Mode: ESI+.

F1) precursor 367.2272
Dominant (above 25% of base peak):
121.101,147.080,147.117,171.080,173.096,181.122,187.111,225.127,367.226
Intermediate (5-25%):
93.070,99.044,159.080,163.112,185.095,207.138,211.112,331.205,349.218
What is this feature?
The ion is C24H31O3+. Class: Steroids and steroid derivatives. Confidence 0.99. RT 260 s.
Fragment ions: 367.226 C24H31O3+ precursor; 331.205 C24H27O+ (2 H2O lost); 225.127 C16H17O+; 211.112 C15H15O+; 207.138 C13H19O2+; 187.111 C13H15O+; 185.095 C13H13O+; 181.122 C11H17O2+; 173.096 C12H13O+; 171.080 C12H11O+; 163.112 C11H15O+; 159.080 C11H11O+; 147.117 C11H15+; 147.080 C10H11O+; 121.101 C9H13+; 99.044 C5H7O2+; 93.070 C7H9+

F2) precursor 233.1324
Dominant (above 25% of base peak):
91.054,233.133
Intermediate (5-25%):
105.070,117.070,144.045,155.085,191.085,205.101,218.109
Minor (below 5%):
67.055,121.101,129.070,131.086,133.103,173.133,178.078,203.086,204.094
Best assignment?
The ion is C18H17+. Confidence 1.00. RT 266 s.
Fragment ions: 233.133 C18H17+ precursor; 218.109 C17H14+•; 205.101 C16H13+ (C2H4 lost); 203.086 C16H11+ (C2H6 lost); 191.085 C15H11+ (C3H6 lost); 155.085 C12H11+ (C6H6 lost); 131.086 C10H11+; 129.070 C10H9+; 117.070 C9H9+; 105.070 C8H9+; 91.054 C7H7+; 67.055 C5H7+

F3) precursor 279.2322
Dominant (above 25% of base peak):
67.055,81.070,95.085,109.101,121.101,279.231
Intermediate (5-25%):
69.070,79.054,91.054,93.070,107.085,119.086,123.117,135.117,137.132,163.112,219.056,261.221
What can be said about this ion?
The ion is C18H31O2+. Class: Fatty Acyls. Confidence 1.00. RT 290 s.
Fragment ions: 279.231 C18H31O2+ precursor; 261.221 C18H29O+ (H2O lost); 163.112 C11H15O+; 137.132 C10H17+; 135.117 C10H15+; 123.117 C9H15+; 121.101 C9H13+; 119.086 C9H11+; 109.101 C8H13+; 107.085 C8H11+; 95.085 C7H11+; 93.070 C7H9+; 91.054 C7H7+; 81.070 C6H9+; 79.054 C6H7+; 69.070 C5H9+; 67.055 C5H7+

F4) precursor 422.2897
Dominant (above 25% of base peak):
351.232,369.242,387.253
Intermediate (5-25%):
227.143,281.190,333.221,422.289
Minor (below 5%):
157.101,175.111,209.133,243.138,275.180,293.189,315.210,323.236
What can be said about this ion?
The ion is C24H40NO5+. Class: Steroids and steroid derivatives. Confidence 1.00. RT 278 s.
Fragment ions: 422.289 C24H40NO5+ precursor; 387.253 C24H35O4+ (H2O + NH3 lost); 369.242 C24H33O3+ (2 H2O + NH3 lost); 351.232 C24H31O2+ (H9NO3 lost); 333.221 C24H29O+ (H11NO4 lost); 293.189 C21H25O+; 227.143 C16H19O+; 209.133 C16H17+

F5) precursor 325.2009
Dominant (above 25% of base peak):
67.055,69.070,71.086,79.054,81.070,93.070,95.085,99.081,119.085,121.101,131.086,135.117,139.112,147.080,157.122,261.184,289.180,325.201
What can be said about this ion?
The ion is C18H29O5+. Confidence 0.99. RT 290 s.
Fragment ions: 325.201 C18H29O5+ precursor; 289.180 C18H25O3+ (2 H2O lost); 261.184 C17H25O2+ (CH2O2 + H2O lost); 157.122 C9H17O2+; 147.080 C10H11O+; 139.112 C9H15O+; 135.117 C10H15+; 131.086 C10H11+; 121.101 C9H13+; 119.085 C9H11+; 99.081 C6H11O+; 95.085 C7H11+; 93.070 C7H9+; 81.070 C6H9+; 79.054 C6H7+; 71.086 C5H11+; 69.070 C5H9+; 67.055 C5H7+

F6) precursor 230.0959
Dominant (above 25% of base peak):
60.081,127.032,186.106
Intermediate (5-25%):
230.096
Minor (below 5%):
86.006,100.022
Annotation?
C9H15N3O2S, seen as [M+H]+. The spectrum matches Ergothioneine, C[N+](C)(C)C(Cc1c[nH]c(=S)[nH]1)C(=O)[O-] (MSI level 2). (Organic acids and derivatives > Carboxylic acids and derivatives). RT 275 s.
Fragment ions: 230.096 C9H16N3O2S+ precursor; 186.106 C8H16N3S+ (CO2 lost); 127.032 C5H7N2S+; 100.022 C4H6NS+; 86.006 C3H4NS+; 60.081 C3H10N+ protonated trimethylamine

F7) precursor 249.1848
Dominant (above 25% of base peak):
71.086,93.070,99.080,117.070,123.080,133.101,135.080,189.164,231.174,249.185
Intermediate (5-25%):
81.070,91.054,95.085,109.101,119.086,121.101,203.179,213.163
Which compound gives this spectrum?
The ion is C16H25O2+. Confidence 1.00. RT 267 s.
Fragment ions: 249.185 C16H25O2+ precursor; 231.174 C16H23O+ (H2O lost); 213.163 C16H21+ (2 H2O lost); 203.179 C15H23+ (CH2O2 lost); 189.164 C14H21+ (C2H4O2 lost); 135.080 C9H11O+; 133.101 C10H13+; 123.080 C8H11O+; 121.101 C9H13+; 119.086 C9H11+; 117.070 C9H9+; 109.101 C8H13+; 99.080 C6H11O+; 95.085 C7H11+; 93.070 C7H9+; 91.054 C7H7+; 81.070 C6H9+; 71.086 C5H11+

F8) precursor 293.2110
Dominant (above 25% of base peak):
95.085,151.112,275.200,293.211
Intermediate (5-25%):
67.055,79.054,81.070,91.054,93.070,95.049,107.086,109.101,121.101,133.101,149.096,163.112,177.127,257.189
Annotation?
The ion is C18H29O3+. Confidence 1.00. RT 292 s.
Fragment ions: 293.211 C18H29O3+ precursor; 275.200 C18H27O2+ (H2O lost); 257.189 C18H25O+ (2 H2O lost); 177.127 C12H17O+; 163.112 C11H15O+; 151.112 C10H15O+; 149.096 C10H13O+; 133.101 C10H13+; 121.101 C9H13+; 109.101 C8H13+; 107.086 C8H11+; 95.085 C7H11+; 95.049 C6H7O+; 93.070 C7H9+; 91.054 C7H7+; 81.070 C6H9+; 79.054 C6H7+; 67.055 C5H7+

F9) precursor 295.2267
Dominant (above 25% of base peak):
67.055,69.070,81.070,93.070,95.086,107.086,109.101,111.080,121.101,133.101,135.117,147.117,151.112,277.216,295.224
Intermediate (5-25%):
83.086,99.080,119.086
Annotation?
The ion is C18H31O3+. Confidence 1.00. RT 279 s.
Fragment ions: 295.224 C18H31O3+ precursor; 277.216 C18H29O2+ (H2O lost); 151.112 C10H15O+; 147.117 C11H15+; 135.117 C10H15+; 133.101 C10H13+; 121.101 C9H13+; 119.086 C9H11+; 111.080 C7H11O+; 109.101 C8H13+; 107.086 C8H11+; 99.080 C6H11O+; 95.086 C7H11+; 93.070 C7H9+; 83.086 C6H11+; 81.070 C6H9+; 69.070 C5H9+; 67.055 C5H7+

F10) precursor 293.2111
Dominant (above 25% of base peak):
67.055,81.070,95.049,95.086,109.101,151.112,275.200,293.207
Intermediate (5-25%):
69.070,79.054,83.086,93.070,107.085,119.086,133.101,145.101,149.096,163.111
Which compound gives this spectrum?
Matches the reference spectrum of FA 18:2;O3: C18H32O5, ion [M+H-2H2O]+. Belongs to fatty acid. RT 269 s.
Fragment ions: 275.200 C18H27O2+ (H2O lost); 163.111 C11H15O+; 151.112 C10H15O+; 149.096 C10H13O+; 145.101 C11H13+; 133.101 C10H13+; 119.086 C9H11+; 109.101 C8H13+; 107.085 C8H11+; 95.086 C7H11+; 95.049 C6H7O+; 93.070 C7H9+; 83.086 C6H11+; 81.070 C6H9+; 79.054 C6H7+; 69.070 C5H9+; 67.055 C5H7+

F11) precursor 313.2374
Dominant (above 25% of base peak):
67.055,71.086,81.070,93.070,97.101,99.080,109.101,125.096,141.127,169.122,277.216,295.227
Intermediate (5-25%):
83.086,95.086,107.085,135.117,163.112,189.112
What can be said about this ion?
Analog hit: FA 18:2;O3 | [M+H-H2O]+ | delta +2.0157 | +H2. That gives C18H33O4+. The formula is firmer than the structure. RT 288 s.
Fragment ions: 295.227 C18H31O3+ (H2O lost); 277.216 C18H29O2+ (2 H2O lost); 163.112 C11H15O+; 135.117 C10H15+; 125.096 C8H13O+; 109.101 C8H13+; 107.085 C8H11+; 99.080 C6H11O+; 97.101 C7H13+; 95.086 C7H11+; 93.070 C7H9+; 83.086 C6H11+; 81.070 C6H9+; 71.086 C5H11+; 67.055 C5H7+

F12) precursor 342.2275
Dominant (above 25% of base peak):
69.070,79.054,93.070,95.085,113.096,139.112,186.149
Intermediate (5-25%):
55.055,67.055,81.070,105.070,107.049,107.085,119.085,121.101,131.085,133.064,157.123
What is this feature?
The ion is C18H32NO5+. Confidence 1.00. RT 292 s.
Fragment ions: 186.149 C10H20NO2+; 157.123 C9H17O2+; 139.112 C9H15O+; 133.064 C9H9O+; 131.085 C10H11+; 121.101 C9H13+; 119.085 C9H11+; 113.096 C7H13O+; 107.085 C8H11+; 107.049 C7H7O+; 105.070 C8H9+; 95.085 C7H11+; 93.070 C7H9+; 81.070 C6H9+; 79.054 C6H7+; 69.070 C5H9+; 67.055 C5H7+; 55.055 C4H7+

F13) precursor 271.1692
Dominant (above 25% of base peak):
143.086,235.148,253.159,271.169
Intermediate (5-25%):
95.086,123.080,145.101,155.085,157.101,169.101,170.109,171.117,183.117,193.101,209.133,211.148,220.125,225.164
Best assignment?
The ion is C18H23O2+. Confidence 0.99. RT 278 s.
Fragment ions: 271.169 C18H23O2+ precursor; 253.159 C18H21O+ (H2O lost); 235.148 C18H19+ (2 H2O lost); 225.164 C17H21+ (CH2O2 lost); 211.148 C16H19+ (C2H4O2 lost); 209.133 C16H17+ (C2H6O2 lost); 193.101 C15H13+ (C3H10O2 lost); 183.117 C14H15+ (C4H8O2 lost); 171.117 C13H15+; 170.109 C13H14+•; 169.101 C13H13+; 157.101 C12H13+; 155.085 C12H11+; 145.101 C11H13+; 143.086 C11H11+; 123.080 C8H11O+; 95.086 C7H11+

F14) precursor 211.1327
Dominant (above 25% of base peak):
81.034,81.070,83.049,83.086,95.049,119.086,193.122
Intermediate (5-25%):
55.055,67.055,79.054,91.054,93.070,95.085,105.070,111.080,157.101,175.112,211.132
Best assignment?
The ion is C12H19O3+. Confidence 1.00. RT 285 s.
Fragment ions: 211.132 C12H19O3+ precursor; 193.122 C12H17O2+ (H2O lost); 175.112 C12H15O+ (2 H2O lost); 157.101 C12H13+ (3 H2O lost); 119.086 C9H11+ (C3H8O3 lost); 111.080 C7H11O+; 105.070 C8H9+; 95.085 C7H11+; 95.049 C6H7O+; 93.070 C7H9+; 91.054 C7H7+; 83.086 C6H11+; 83.049 C5H7O+; 81.070 C6H9+; 81.034 C5H5O+; 79.054 C6H7+; 67.055 C5H7+; 55.055 C4H7+

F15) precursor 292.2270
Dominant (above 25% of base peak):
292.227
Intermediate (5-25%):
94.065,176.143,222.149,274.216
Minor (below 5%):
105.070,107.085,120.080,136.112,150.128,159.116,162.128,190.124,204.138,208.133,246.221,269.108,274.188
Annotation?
The ion is C18H30NO2+. Confidence 0.99. RT 268 s.
Fragment ions: 292.227 C18H30NO2+ precursor; 274.216 C18H28NO+ (H2O lost); 246.221 C17H28N+ (CH2O2 lost); 222.149 C13H20NO2+ (C5H10 lost); 208.133 C12H18NO2+ (C6H12 lost); 204.138 C13H18NO+ (C5H12O lost); 176.143 C12H18N+; 162.128 C11H16N+; 159.116 C12H15+; 150.128 C10H16N+; 136.112 C9H14N+; 120.080 C8H10N+; 107.085 C8H11+; 105.070 C8H9+; 94.065 C6H8N+

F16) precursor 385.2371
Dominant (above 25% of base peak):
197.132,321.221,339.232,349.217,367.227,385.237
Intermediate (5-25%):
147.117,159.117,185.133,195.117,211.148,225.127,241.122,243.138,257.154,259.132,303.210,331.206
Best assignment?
The ion is C24H33O4+. Class: Steroids and steroid derivatives. Confidence 1.00. RT 269 s.
Fragment ions: 385.237 C24H33O4+ precursor; 367.227 C24H31O3+ (H2O lost); 349.217 C24H29O2+ (2 H2O lost); 339.232 C23H31O2+ (CH2O2 lost); 331.206 C24H27O+ (3 H2O lost); 321.221 C23H29O+ (CH2O2 + H2O lost); 303.210 C23H27+ (CH6O4 lost); 259.132 C16H19O3+; 257.154 C17H21O2+; 243.138 C16H19O2+; 241.122 C16H17O2+; 225.127 C16H17O+; 211.148 C16H19+; 197.132 C15H17+; 195.117 C15H15+; 185.133 C14H17+; 159.117 C12H15+; 147.117 C11H15+
Chance of each structure for C24H34O5 [M+H-H2O]+: Dehydrocholic acid, CC(CCC(=O)O)C1CCC2C3C(=O)CC4CC(=O)CCC4(C)C3CC(=O)C12C, p=0.20; 3,12,15-Trioxo-5beta-cholan-24-oic Acid, CC(CCC(=O)O)C1CC(=O)C2C3CCC4CC(=O)CCC4(C)C3CC(=O)C12C, p=0.07; none of these, p=0.73

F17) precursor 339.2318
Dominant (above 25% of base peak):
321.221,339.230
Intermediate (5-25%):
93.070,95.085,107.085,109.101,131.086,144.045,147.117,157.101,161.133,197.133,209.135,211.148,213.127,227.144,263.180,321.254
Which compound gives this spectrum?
Unknown. RT 273 s.

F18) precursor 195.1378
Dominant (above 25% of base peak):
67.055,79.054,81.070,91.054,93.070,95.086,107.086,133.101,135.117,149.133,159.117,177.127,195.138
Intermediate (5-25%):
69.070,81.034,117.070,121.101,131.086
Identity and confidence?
The ion is C12H19O2+. Confidence 1.00. RT 264 s.
Fragment ions: 195.138 C12H19O2+ precursor; 177.127 C12H17O+ (H2O lost); 159.117 C12H15+ (2 H2O lost); 149.133 C11H17+ (CH2O2 lost); 135.117 C10H15+ (C2H4O2 lost); 133.101 C10H13+ (C2H6O2 lost); 131.086 C10H11+ (C2H8O2 lost); 121.101 C9H13+ (C3H6O2 lost); 117.070 C9H9+ (C3H10O2 lost); 107.086 C8H11+ (C4H8O2 lost); 95.086 C7H11+; 93.070 C7H9+; 91.054 C7H7+; 81.070 C6H9+; 81.034 C5H5O+; 79.054 C6H7+; 69.070 C5H9+; 67.055 C5H7+

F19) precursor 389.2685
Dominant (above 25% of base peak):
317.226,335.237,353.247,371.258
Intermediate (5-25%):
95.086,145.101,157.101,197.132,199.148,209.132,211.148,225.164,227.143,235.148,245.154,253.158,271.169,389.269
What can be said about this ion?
The ion is C24H37O4+. Class: Steroids and steroid derivatives. Confidence 1.00. RT 277 s.
Fragment ions: 389.269 C24H37O4+ precursor; 371.258 C24H35O3+ (H2O lost); 353.247 C24H33O2+ (2 H2O lost); 335.237 C24H31O+ (3 H2O lost); 317.226 C24H29+ (H8O4 lost); 271.169 C18H23O2+; 245.154 C16H21O2+; 227.143 C16H19O+; 225.164 C17H21+; 211.148 C16H19+; 209.132 C16H17+; 199.148 C15H19+; 197.132 C15H17+; 157.101 C12H13+; 145.101 C11H13+; 95.086 C7H11+

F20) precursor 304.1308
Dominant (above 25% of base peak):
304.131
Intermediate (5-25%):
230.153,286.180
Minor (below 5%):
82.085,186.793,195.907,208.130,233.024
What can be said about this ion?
No annotation. RT 276 s.

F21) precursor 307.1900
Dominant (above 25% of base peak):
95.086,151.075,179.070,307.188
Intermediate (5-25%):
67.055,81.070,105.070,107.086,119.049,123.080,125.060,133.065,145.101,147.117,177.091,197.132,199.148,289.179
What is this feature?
Unassigned. RT 278 s.

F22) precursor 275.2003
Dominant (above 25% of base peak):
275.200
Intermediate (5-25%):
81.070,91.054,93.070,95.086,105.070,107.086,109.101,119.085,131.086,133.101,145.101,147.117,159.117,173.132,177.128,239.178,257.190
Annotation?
The ion is C18H27O2+. Confidence 1.00. RT 272 s.
Fragment ions: 275.200 C18H27O2+ precursor; 257.190 C18H25O+ (H2O lost); 177.128 C12H17O+ (C6H10O lost); 173.132 C13H17+; 159.117 C12H15+; 147.117 C11H15+; 145.101 C11H13+; 133.101 C10H13+; 131.086 C10H11+; 119.085 C9H11+; 109.101 C8H13+; 107.086 C8H11+; 105.070 C8H9+; 95.086 C7H11+; 93.070 C7H9+; 91.054 C7H7+; 81.070 C6H9+

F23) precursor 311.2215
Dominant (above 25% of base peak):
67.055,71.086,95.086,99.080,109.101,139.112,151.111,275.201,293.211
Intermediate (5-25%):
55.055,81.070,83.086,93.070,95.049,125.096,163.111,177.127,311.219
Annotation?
The ion is C18H31O4+. Confidence 1.00. RT 282 s.
Fragment ions: 311.219 C18H31O4+ precursor; 293.211 C18H29O3+ (H2O lost); 275.201 C18H27O2+ (2 H2O lost); 177.127 C12H17O+; 163.111 C11H15O+; 151.111 C10H15O+; 139.112 C9H15O+; 125.096 C8H13O+; 109.101 C8H13+; 99.080 C6H11O+; 95.086 C7H11+; 95.049 C6H7O+; 93.070 C7H9+; 83.086 C6H11+; 81.070 C6H9+; 71.086 C5H11+; 67.055 C5H7+; 55.055 C4H7+

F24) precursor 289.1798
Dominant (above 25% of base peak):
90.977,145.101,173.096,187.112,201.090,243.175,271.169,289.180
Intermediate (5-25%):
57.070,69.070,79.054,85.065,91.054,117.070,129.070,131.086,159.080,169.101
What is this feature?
The ion is C18H25O3+. Confidence 1.00. RT 287 s.
Fragment ions: 289.180 C18H25O3+ precursor; 271.169 C18H23O2+ (H2O lost); 243.175 C17H23O+ (CH2O2 lost); 201.090 C13H13O2+ (C5H12O lost); 187.112 C13H15O+; 173.096 C12H13O+; 169.101 C13H13+; 159.080 C11H11O+; 145.101 C11H13+; 131.086 C10H11+; 129.070 C10H9+; 117.070 C9H9+; 91.054 C7H7+; 85.065 C5H9O+; 79.054 C6H7+; 69.070 C5H9+; 57.070 C4H9+

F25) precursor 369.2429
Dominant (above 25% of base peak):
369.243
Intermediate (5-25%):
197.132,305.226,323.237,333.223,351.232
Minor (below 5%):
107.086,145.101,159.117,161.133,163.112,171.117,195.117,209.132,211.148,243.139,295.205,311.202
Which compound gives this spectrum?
The ion is C24H33O3+. Class: Steroids and steroid derivatives. Confidence 1.00. RT 256 s.
Fragment ions: 369.243 C24H33O3+ precursor; 351.232 C24H31O2+ (H2O lost); 323.237 C23H31O+ (CH2O2 lost); 305.226 C23H29+ (CH2O2 + H2O lost); 295.205 C21H27O+ (C3H6O2 lost); 243.139 C16H19O2+; 211.148 C16H19+; 209.132 C16H17+; 197.132 C15H17+; 195.117 C15H15+; 171.117 C13H15+; 163.112 C11H15O+; 161.133 C12H17+; 159.117 C12H15+; 145.101 C11H13+; 107.086 C8H11+

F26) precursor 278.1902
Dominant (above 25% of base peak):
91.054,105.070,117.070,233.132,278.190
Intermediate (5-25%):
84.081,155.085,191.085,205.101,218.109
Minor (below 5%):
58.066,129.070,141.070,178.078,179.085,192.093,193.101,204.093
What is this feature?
Putatively Amitriptyline (C20H23N, [M+H]+): c12ccccc1CCc1ccccc1C2=CCCN(C)C. Compound class: Benzenoids / Dibenzocycloheptenes. RT 266 s.
Fragment ions: 278.190 C20H24N+ precursor; 233.132 C18H17+ (C2H7N lost); 218.109 C17H14+•; 205.101 C16H13+ (piece *C=C1c2ccccc2CCc2ccccc21); 193.101 C15H13+ (C5H11N lost); 191.085 C15H11+ (C5H13N lost); 179.085 C14H11+ (C6H13N lost); 155.085 C12H11+; 141.070 C11H9+; 129.070 C10H9+; 117.070 C9H9+; 105.070 C8H9+; 91.054 C7H7+ benzyl/tropylium; 84.081 C5H10N+; 58.066 C3H8N+ dimethyliminium

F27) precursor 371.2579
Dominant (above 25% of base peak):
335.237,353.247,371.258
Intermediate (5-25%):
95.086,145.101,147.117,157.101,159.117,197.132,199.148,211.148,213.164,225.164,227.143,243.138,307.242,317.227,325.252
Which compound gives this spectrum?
The ion is C24H35O3+. Class: Steroids and steroid derivatives. Confidence 1.00. RT 279 s.
Fragment ions: 371.258 C24H35O3+ precursor; 353.247 C24H33O2+ (H2O lost); 335.237 C24H31O+ (2 H2O lost); 325.252 C23H33O+ (CH2O2 lost); 317.227 C24H29+ (3 H2O lost); 307.242 C23H31+ (CH2O2 + H2O lost); 243.138 C16H19O2+; 227.143 C16H19O+; 225.164 C17H21+; 213.164 C16H21+; 211.148 C16H19+; 199.148 C15H19+; 197.132 C15H17+; 159.117 C12H15+; 157.101 C12H13+; 147.117 C11H15+; 145.101 C11H13+; 95.086 C7H11+

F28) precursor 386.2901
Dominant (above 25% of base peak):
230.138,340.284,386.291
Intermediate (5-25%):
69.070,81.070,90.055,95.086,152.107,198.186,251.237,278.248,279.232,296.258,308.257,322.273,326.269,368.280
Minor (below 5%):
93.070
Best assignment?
The ion is C21H40NO5+. Confidence 0.98. RT 289 s.
Fragment ions: 386.291 C21H40NO5+ precursor; 368.280 C21H38NO4+ (H2O lost); 340.284 C20H38NO3+ (CH2O2 lost); 326.269 C19H36NO3+ (C2H4O2 lost); 296.258 C18H34NO2+ (C3H6O3 lost); 279.232 C18H31O2+; 278.248 C18H32NO+; 251.237 C17H31O+; 230.138 C11H20NO4+; 198.186 C12H24NO+; 152.107 C9H14NO+; 95.086 C7H11+; 93.070 C7H9+; 90.055 C3H8NO2+; 81.070 C6H9+; 69.070 C5H9+

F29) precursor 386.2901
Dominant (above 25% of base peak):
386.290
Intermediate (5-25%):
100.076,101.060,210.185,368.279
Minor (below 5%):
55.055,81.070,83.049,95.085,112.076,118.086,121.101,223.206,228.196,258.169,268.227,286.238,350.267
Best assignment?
The ion is C21H40NO5+. Confidence 0.99. RT 261 s.
Fragment ions: 386.290 C21H40NO5+ precursor; 368.279 C21H38NO4+ (H2O lost); 286.238 C16H32NO3+; 268.227 C16H30NO2+; 258.169 C13H24NO4+; 228.196 C13H26NO2+; 223.206 C15H27O+; 210.185 C13H24NO+; 121.101 C9H13+; 118.086 C5H12NO2+; 112.076 C6H10NO+; 101.060 C5H9O2+; 100.076 C5H10NO+; 95.085 C7H11+; 83.049 C5H7O+; 81.070 C6H9+; 55.055 C4H7+

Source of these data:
Source given for the study: environmental samples
Instrument: Q Exactive
Method: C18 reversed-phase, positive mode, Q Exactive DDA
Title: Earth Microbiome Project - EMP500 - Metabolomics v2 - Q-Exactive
